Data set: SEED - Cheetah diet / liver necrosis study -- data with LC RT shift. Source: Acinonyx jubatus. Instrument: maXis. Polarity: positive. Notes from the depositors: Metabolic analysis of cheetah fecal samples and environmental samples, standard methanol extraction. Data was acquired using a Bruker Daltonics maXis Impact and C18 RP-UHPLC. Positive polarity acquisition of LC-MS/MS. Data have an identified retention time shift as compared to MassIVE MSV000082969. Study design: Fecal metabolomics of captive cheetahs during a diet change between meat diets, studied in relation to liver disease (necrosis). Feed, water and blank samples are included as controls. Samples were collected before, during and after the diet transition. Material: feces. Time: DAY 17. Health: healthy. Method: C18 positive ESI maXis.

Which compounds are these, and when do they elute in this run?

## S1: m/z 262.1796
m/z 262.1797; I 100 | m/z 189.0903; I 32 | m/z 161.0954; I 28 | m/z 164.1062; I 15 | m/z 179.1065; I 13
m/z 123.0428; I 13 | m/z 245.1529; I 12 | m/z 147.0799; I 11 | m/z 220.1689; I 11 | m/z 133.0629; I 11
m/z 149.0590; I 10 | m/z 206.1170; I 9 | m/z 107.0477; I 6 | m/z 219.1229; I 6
The ion is C16H24NO2+. (p = 0.98). Elutes at 729 s.
Fragment ions: m/z 107.0477 C7H7O+; m/z 123.0428 C7H7O2+; m/z 147.0799 C10H11O+; m/z 149.0590 C9H9O2+; m/z 161.0954 C11H13O+; m/z 164.1062 C10H14NO+ loss of C6H10O; m/z 179.1065 C11H15O2+ loss of C5H9N; m/z 189.0903 C12H13O2+ loss of C4H11N; m/z 206.1170 C12H16NO2+ loss of C4H8; m/z 220.1689 C14H22NO+ loss of C2H2O; m/z 245.1529 C16H21O2+ loss of NH3; m/z 262.1797 precursor

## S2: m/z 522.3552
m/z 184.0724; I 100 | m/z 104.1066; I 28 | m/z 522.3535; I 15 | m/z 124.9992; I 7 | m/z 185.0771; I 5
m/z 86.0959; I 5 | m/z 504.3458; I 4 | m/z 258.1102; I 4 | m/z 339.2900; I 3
[M+H]+ of LPC 18:1, C26H52NO7P (rule-based lipid annotation). Elutes at 406 s.
Fragment ions: m/z 86.0959 C5H12N+; m/z 104.1066 C5H14NO+; m/z 124.9992 C2H6O4P+; m/z 184.0724 C5H15NO4P+; m/z 522.3535 precursor

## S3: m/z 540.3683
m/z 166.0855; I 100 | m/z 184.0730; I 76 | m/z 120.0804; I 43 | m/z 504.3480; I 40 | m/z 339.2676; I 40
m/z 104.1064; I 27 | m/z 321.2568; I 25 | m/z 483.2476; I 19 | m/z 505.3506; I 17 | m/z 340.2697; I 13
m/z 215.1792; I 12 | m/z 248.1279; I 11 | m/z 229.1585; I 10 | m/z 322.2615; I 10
Tentative: Phe-DCA (C33H49NO5, [M+H]+), CC(CCC(=O)NC(Cc1ccccc1)C(=O)O)C1CCC2C3CCC4CC(O)CCC4(C)C3CC(O)C12C, or a close isomer. Ambiguous: Phenylalanine conjugated chenodeoxycholic acid (CC(CCC(=O)NC(Cc1ccccc1)C(=O)O)C1CCC2C3C(O)CC4CC(O)CCC4(C)C3CCC12C) fits too. Elutes at 385 s.
Fragment ions: m/z 120.0804 C8H10N+; m/z 166.0855 C9H12NO2+; m/z 215.1792 C16H23+; m/z 229.1585 C16H21O+; m/z 248.1279 C14H18NO3+; m/z 321.2568 C24H33+; m/z 339.2676 C24H35O+

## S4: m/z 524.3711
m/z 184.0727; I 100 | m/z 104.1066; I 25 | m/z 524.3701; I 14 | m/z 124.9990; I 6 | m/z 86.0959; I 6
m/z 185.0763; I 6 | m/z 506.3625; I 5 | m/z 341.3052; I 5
Level 3: LPC 18:0 | C26H54NO7P | [M+H]+. Branching and the place of the chain on the backbone are not determined. Elutes at 434 s.
Fragment ions: m/z 86.0959 C5H12N+; m/z 104.1066 C5H14NO+; m/z 124.9990 C2H6O4P+; m/z 184.0727 C5H15NO4P+; m/z 524.3701 precursor

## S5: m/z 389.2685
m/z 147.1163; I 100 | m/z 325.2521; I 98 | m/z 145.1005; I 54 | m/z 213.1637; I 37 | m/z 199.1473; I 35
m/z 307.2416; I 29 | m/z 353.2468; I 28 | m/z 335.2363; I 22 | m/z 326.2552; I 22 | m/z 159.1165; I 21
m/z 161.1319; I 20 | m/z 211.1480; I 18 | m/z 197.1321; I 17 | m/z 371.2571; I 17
The ion is C24H37O4+. Class: Steroids and steroid derivatives. (p = 1.00). Elutes at 351 s.
Fragment ions: m/z 145.1005 C11H13+; m/z 147.1163 C11H15+; m/z 159.1165 C12H15+; m/z 161.1319 C12H17+; m/z 197.1321 C15H17+; m/z 199.1473 C15H19+; m/z 211.1480 C16H19+; m/z 213.1637 C16H21+; m/z 307.2416 C23H31+ loss of CH6O4; m/z 325.2521 C23H33O+ loss of CH2O2 + H2O; m/z 335.2363 C24H31O+ loss of 3 H2O; m/z 353.2468 C24H33O2+ loss of 2 H2O; m/z 371.2571 C24H35O3+ loss of H2O

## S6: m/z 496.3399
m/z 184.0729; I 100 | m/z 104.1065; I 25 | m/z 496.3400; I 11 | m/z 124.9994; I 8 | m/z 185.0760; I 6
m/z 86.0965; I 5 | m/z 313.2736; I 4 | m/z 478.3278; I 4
Lipid: LPC 16:0 (C24H50NO7P, [M+H]+). The spectrum gives chain length, not branching or attachment site. Elutes at 397 s.
Fragment ions: m/z 86.0965 C5H12N+; m/z 104.1065 C5H14NO+; m/z 124.9994 C2H6O4P+; m/z 184.0729 C5H15NO4P+; m/z 313.2736 C19H37O3+; m/z 496.3400 precursor

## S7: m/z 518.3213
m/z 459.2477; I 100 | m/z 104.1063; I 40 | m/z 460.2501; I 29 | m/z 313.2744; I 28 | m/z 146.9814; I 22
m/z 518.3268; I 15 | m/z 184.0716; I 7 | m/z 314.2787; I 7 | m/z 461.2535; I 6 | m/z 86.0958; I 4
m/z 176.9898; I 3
C24H50NO7P, [M+Na]+: LPC 16:0 or an isomer (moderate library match). The spectrum gives chain length, not branching or attachment site. Elutes at 397 s.
Fragment ions: m/z 86.0958 C5H12N+; m/z 104.1063 C5H14NO+; m/z 146.9814 C2H5NaO4P+; m/z 313.2744 C22H35N+•; m/z 459.2477 C21H41NaO7P+ loss of C3H9N

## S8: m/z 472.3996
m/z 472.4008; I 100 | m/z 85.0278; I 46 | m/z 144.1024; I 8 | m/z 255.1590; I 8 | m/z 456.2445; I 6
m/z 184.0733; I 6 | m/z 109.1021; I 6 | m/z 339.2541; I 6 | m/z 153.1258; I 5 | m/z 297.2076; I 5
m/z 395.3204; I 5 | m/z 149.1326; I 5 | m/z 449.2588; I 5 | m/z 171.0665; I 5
Fragments are those of a acylcarnitine. Mass fits CAR 20:0;O, C27H53NO5, as [M+H]+. Only the carbons, unsaturation and extra oxygens of the chain are known. Elutes at 361 s.
Fragment ions: m/z 85.0278 C4H5O2+; m/z 149.1326 C11H17+; m/z 153.1258 C10H17O+; m/z 255.1590 C14H23O4+; m/z 472.4008 precursor

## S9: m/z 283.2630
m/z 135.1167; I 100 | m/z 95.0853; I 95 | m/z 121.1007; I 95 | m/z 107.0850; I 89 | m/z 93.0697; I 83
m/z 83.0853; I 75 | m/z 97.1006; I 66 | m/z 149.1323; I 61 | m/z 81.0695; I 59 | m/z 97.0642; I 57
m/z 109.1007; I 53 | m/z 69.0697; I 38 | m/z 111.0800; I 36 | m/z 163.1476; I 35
The ion is C18H35O2+. Class: Fatty Acyls. (p = 1.00). Elutes at 436 s.
Fragment ions: m/z 69.0697 C5H9+; m/z 81.0695 C6H9+; m/z 83.0853 C6H11+; m/z 93.0697 C7H9+; m/z 95.0853 C7H11+; m/z 97.0642 C6H9O+; m/z 97.1006 C7H13+; m/z 107.0850 C8H11+; m/z 109.1007 C8H13+; m/z 111.0800 C7H11O+; m/z 121.1007 C9H13+; m/z 135.1167 C10H15+; m/z 149.1323 C11H17+

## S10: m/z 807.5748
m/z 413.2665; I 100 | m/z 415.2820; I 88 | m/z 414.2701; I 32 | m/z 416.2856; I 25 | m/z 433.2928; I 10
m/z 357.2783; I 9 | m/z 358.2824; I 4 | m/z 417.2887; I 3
The ion is C48H80NaO8+. Class: Steroids and steroid derivatives. (p = 0.96). Elutes at 368 s.
Fragment ions: m/z 357.2783 C24H37O2+; m/z 413.2665 C26H37O4+; m/z 415.2820 C26H39O4+; m/z 433.2928 C26H41O5+

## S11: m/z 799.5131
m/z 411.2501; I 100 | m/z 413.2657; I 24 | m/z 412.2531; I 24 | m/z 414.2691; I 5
The ion is C48H72NaO8+. Class: Steroids and steroid derivatives. (p = 1.00). Elutes at 352 s.

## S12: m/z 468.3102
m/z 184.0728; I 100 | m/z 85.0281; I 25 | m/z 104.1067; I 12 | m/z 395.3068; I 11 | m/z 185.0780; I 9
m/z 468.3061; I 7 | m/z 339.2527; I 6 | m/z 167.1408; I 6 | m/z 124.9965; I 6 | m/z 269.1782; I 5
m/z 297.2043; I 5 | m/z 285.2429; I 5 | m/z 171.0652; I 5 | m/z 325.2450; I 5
lysophosphatidylcholine; LPC 14:0; C22H46NO7P; [M+H]+. Elutes at 361 s.
Fragment ions: m/z 85.0281 C4H5O2+; m/z 104.1067 C5H14NO+; m/z 171.0652 C8H11O4+; m/z 184.0728 C5H15NO4P+; m/z 339.2527 C20H35O4+; m/z 468.3061 precursor

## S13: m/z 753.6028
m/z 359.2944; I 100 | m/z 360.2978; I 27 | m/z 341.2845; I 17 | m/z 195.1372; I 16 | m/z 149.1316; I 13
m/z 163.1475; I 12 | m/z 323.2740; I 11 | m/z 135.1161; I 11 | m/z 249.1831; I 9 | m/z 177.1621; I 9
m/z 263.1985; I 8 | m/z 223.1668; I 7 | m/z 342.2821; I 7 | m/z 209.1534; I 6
The ion is C48H81O6+. (p = 1.00). Elutes at 423 s.
Fragment ions: m/z 135.1161 C10H15+; m/z 149.1316 C11H17+; m/z 163.1475 C12H19+; m/z 177.1621 C13H21+; m/z 195.1372 C12H19O2+; m/z 209.1534 C13H21O2+; m/z 249.1831 C16H25O2+; m/z 263.1985 C17H27O2+; m/z 359.2944 C24H39O2+

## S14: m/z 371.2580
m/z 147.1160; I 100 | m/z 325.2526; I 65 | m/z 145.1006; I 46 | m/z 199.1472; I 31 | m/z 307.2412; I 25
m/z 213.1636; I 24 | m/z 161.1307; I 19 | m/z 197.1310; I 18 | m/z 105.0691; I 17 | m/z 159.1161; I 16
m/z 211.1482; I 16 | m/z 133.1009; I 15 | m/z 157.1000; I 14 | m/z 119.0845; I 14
The ion is C24H35O3+. Class: Steroids and steroid derivatives. (p = 1.00). Elutes at 350 s.
Fragment ions: m/z 105.0691 C8H9+; m/z 119.0845 C9H11+; m/z 133.1009 C10H13+; m/z 145.1006 C11H13+; m/z 147.1160 C11H15+; m/z 157.1000 C12H13+; m/z 159.1161 C12H15+; m/z 197.1310 C15H17+; m/z 199.1472 C15H19+; m/z 213.1636 C16H21+; m/z 307.2412 C23H31+ loss of CH2O2 + H2O; m/z 325.2526 C23H33O+ loss of CH2O2

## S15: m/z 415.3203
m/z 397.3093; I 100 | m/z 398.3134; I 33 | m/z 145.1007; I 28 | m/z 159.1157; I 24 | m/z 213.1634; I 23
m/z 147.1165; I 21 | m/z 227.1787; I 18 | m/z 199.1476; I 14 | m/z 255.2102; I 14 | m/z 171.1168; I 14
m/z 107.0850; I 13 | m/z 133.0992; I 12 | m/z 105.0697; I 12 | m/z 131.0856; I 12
Putatively trihydroxycholestanoic acid (C27H46O5, [M+H-2H2O]+): CC(CCCC(C)C1CCC2C3C(O)CC4CC(O)CCC4(C)C3CC(O)C12C)C(=O)O. Class: Lipids and lipid-like molecules > Steroids and steroid derivatives. Elutes at 374 s.
Fragment ions: m/z 105.0697 C8H9+; m/z 107.0850 C8H11+; m/z 131.0856 C10H11+; m/z 145.1007 C11H13+; m/z 147.1165 C11H15+; m/z 159.1157 C12H15+; m/z 171.1168 C13H15+; m/z 199.1476 C15H19+; m/z 213.1634 C16H21+; m/z 227.1787 C17H23+; m/z 255.2102 C19H27+; m/z 397.3093 C27H41O2+ loss of H2O

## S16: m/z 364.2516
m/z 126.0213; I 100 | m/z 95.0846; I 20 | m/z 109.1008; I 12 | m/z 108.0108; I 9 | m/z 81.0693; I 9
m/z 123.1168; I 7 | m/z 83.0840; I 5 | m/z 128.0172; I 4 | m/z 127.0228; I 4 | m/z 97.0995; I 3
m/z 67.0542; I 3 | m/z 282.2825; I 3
[M+H]+ of Tau-C16:0 (C18H37NO4S); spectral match. CCCCCCCCCCCCCCCC(=O)NCCS(=O)(=O)O Chain isomers are possible. Elutes at 402 s.
Fragment ions: m/z 81.0693 C6H9+; m/z 95.0846 C7H11+; m/z 108.0108 C2H6NO2S+; m/z 109.1008 C8H13+; m/z 123.1168 C9H15+; m/z 126.0213 C2H8NO3S+

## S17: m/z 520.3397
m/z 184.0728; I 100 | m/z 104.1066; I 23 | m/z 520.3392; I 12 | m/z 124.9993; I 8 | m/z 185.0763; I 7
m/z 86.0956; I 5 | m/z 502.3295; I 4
Level 3: LPC 18:2 | C26H50NO7P | [M+H]+. Elutes at 385 s.
Fragment ions: m/z 86.0956 C5H12N+; m/z 104.1066 C5H14NO+; m/z 124.9993 C2H6O4P+; m/z 184.0728 C5H15NO4P+; m/z 520.3392 precursor
